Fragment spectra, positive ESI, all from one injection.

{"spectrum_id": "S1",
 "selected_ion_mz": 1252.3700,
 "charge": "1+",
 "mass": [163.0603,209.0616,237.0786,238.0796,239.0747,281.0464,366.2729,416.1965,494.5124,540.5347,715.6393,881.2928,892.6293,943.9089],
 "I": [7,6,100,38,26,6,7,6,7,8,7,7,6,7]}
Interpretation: No confident match or formula. RT = 24.6 min

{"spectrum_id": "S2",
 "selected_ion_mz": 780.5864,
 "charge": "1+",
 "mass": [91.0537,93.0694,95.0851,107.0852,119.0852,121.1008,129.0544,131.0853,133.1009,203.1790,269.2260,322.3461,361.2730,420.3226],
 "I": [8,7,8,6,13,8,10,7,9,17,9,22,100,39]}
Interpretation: Composition C45H83NO7P+; not identified further. Class: Glycerophospholipids. RT = 22.8 min.
Peak formulas, by exact mass: 91.0537: C7H7+; 93.0694: C7H9+; 95.0851: C7H11+; 107.0852: C8H11+; 119.0852: C9H11+; 121.1008: C9H13+; 129.0544: C6H9O3+; 131.0853: C10H11+; 133.1009: C10H13+; 203.1790: C15H23+; 269.2260: C20H29+; 322.3461: C22H44N+; 361.2730: C23H37O3+; 420.3226: C22H47NO4P+

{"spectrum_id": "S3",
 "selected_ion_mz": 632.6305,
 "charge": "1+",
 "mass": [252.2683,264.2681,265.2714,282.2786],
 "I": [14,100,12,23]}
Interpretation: ceramide; Cer 18:1;O2/24:0; C42H83NO3; [M+H-H2O]+. RT = 25.0 min.
Peak formulas, by exact mass: 252.2683: C17H34N+; 264.2681: C18H34N+; 282.2786: C18H36NO+

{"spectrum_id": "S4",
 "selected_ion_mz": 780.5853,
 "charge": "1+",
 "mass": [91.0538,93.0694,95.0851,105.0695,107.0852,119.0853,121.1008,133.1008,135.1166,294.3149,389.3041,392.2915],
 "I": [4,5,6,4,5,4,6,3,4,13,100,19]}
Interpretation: Composition C45H83NO7P+; not identified further. RT = 22.5 min.
Peak formulas, by exact mass: 93.0694: C7H9+; 95.0851: C7H11+; 107.0852: C8H11+; 119.0853: C9H11+; 121.1008: C9H13+; 294.3149: C20H40N+; 389.3041: C25H41O3+; 392.2915: C20H43NO4P+

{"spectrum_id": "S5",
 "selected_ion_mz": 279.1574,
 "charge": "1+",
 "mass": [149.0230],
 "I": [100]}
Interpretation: C16H23O4+; most likely C16H22O4 as [M+H]+. No structure assigned. Class: Benzene and substituted derivatives. RT = 24.9 min.
Peak formulas, by exact mass: 149.0230: C8H5O3+
Structure candidates for C16H22O4 [M+H]+, most likely first: Dibutyl phthalate, CCCCOC(=O)c1ccccc1C(=O)OCCCC (0.30); Octyl hydrogen phthalate, CCCCCCCCOC(=O)c1ccccc1C(=O)O (0.07); Diisobutyl phthalate, CC(C)COC(=O)c1ccccc1C(=O)OCC(C)C (0.06); something else (0.57)

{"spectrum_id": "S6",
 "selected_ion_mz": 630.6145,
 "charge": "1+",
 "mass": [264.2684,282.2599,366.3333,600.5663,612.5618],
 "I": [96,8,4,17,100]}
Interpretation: Cer 18:1;O2/24:1, C42H81NO3, [M+H-H2O]+; ceramide by its class-specific fragments. RT = 24.2 min.
Peak formulas, by exact mass: 264.2684: C18H34N+

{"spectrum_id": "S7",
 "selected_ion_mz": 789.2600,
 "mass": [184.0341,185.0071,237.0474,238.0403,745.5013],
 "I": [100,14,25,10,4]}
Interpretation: No confident match or formula. RT = 22.2 min

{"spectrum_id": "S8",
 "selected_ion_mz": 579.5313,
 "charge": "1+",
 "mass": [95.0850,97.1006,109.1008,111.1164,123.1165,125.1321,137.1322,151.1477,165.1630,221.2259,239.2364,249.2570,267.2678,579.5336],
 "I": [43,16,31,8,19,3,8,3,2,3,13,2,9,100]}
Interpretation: Composition C37H71O4+; not identified further. Class: Glycerolipids. RT = 24.1 min.
Peak formulas, by exact mass: 95.0850: C7H11+; 97.1006: C7H13+; 109.1008: C8H13+; 111.1164: C8H15+; 123.1165: C9H15+; 125.1321: C9H17+; 137.1322: C10H17+; 151.1477: C11H19+; 165.1630: C12H21+; 221.2259: C16H29+; 239.2364: C16H31O+; 249.2570: C18H33+; 267.2678: C18H35O+; 579.5336: C37H71O4+ precursor

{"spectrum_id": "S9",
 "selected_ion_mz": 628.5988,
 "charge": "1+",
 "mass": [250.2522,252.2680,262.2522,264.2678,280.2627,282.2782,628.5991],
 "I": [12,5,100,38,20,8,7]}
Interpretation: [M+H-H2O]+ of Cer 42:3;O2, C42H79NO3 (rule-based lipid annotation). RT = 23.5 min.
Peak formulas, by exact mass: 250.2522: C17H32N+; 252.2680: C17H34N+; 262.2522: C18H32N+; 264.2678: C18H34N+; 280.2627: C18H34NO+; 282.2782: C18H36NO+; 628.5991: C42H78NO2+ precursor

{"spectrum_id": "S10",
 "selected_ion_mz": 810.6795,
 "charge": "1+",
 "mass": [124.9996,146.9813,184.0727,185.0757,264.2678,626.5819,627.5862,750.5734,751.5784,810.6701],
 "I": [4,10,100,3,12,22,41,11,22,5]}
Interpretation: Not annotated. RT = 23.3 min

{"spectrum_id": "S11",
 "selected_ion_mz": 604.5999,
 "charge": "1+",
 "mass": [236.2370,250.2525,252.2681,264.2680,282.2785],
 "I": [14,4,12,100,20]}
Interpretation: Cer 18:1;O2/22:0, C40H79NO3, [M+H-H2O]+; ceramide by its class-specific fragments. RT = 24.3 min.
Peak formulas, by exact mass: 236.2370: C16H30N+; 252.2681: C17H34N+; 264.2680: C18H34N+; 282.2785: C18H36NO+

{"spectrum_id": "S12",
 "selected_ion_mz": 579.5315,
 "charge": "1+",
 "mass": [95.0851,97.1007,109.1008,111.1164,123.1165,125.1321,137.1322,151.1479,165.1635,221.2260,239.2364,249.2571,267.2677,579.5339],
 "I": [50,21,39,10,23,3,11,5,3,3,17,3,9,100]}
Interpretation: Composition C37H71O4+; not identified further. Class: Glycerolipids. RT = 23.9 min.
Peak formulas, by exact mass: 95.0851: C7H11+; 97.1007: C7H13+; 109.1008: C8H13+; 111.1164: C8H15+; 123.1165: C9H15+; 125.1321: C9H17+; 137.1322: C10H17+; 151.1479: C11H19+; 165.1635: C12H21+; 221.2260: C16H29+; 239.2364: C16H31O+; 249.2571: C18H33+; 267.2677: C18H35O+; 579.5339: C37H71O4+ precursor

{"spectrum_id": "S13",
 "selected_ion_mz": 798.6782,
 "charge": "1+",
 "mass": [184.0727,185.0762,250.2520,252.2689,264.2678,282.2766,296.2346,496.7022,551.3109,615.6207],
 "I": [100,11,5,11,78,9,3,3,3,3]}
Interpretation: Fragments are those of a hexosylceramide. Mass fits HexCer 18:1;O2/23:0, C47H91NO8, as [M+H]+. RT = 23.8 min.
Peak formulas, by exact mass: 250.2520: C17H32N+; 264.2678: C18H34N+

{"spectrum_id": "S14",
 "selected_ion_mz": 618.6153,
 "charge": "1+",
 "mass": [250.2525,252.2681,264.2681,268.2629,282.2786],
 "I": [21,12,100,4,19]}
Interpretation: Fragments are those of a ceramide. Mass fits Cer 18:1;O2/23:0, C41H81NO3, as [M+H-H2O]+. Double-bond positions are not determined. RT = 24.8 min.
Peak formulas, by exact mass: 250.2525: C17H32N+; 252.2681: C17H34N+; 264.2681: C18H34N+; 282.2786: C18H36NO+

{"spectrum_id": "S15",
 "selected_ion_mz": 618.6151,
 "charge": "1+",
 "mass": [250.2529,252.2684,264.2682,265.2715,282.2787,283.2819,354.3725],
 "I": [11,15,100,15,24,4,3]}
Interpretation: ceramide; Cer 18:1;O2/23:0; C41H81NO3; [M+H-H2O]+. RT = 24.7 min.
Peak formulas, by exact mass: 250.2529: C17H32N+; 252.2684: C17H34N+; 264.2682: C18H34N+; 282.2787: C18H36NO+

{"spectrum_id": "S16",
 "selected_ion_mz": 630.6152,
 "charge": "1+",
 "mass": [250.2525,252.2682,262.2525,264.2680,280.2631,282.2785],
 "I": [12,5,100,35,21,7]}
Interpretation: Cer 42:2;O2, C42H81NO3, [M+H-H2O]+; ceramide by its class-specific fragments. Sum composition; the individual chains are not resolved. RT = 24.4 min.
Peak formulas, by exact mass: 250.2525: C17H32N+; 252.2682: C17H34N+; 262.2525: C18H32N+; 264.2680: C18H34N+; 280.2631: C18H34NO+; 282.2785: C18H36NO+

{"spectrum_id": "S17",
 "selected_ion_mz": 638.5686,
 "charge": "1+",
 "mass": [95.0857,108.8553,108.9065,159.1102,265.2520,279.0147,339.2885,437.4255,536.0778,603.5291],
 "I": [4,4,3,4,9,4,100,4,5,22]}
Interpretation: Head-group and chain ions give diacylglycerol: DG 18:1_18:1, C39H72O5, [M+NH4]+. RT = 23.1 min.
Peak formulas, by exact mass: 95.0857: C7H11+; 265.2520: C18H33O+; 339.2885: C21H39O3+

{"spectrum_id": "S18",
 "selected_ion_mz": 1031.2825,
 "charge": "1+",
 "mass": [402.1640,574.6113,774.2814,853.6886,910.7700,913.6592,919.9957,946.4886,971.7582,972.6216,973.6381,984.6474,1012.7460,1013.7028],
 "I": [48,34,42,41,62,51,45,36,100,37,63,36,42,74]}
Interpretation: No confident match or formula. RT = 24.5 min

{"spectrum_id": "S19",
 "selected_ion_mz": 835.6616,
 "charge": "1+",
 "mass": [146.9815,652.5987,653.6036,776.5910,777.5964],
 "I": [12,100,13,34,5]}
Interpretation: Lipid SM 42:2;O2 (C47H93N2O6P, [M+Na]+); chains and positions are not fixed. RT = 23.1 min.
Peak formulas, by exact mass: 146.9815: C2H5NaO4P+; 776.5910: C44H84NNaO6P+ (C3H9N lost)

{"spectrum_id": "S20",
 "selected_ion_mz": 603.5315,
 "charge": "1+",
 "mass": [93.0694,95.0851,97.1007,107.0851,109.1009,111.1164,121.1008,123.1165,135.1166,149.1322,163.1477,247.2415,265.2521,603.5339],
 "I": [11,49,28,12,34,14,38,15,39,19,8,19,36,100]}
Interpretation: Composition C39H71O4+; not identified further. Class: Glycerolipids. RT = 23.2 min.
Peak formulas, by exact mass: 93.0694: C7H9+; 95.0851: C7H11+; 97.1007: C7H13+; 107.0851: C8H11+; 109.1009: C8H13+; 111.1164: C8H15+; 121.1008: C9H13+; 123.1165: C9H15+; 135.1166: C10H15+; 149.1322: C11H17+; 163.1477: C12H19+; 247.2415: C18H31+; 265.2521: C18H33O+; 603.5339: C39H71O4+ precursor

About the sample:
Species: Homo sapiens
MS platform: LTQ Velos ETD
Method: LC-MS/MS lipidomics, positive mode
Clinical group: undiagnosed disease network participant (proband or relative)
Material: blood plasma
Study: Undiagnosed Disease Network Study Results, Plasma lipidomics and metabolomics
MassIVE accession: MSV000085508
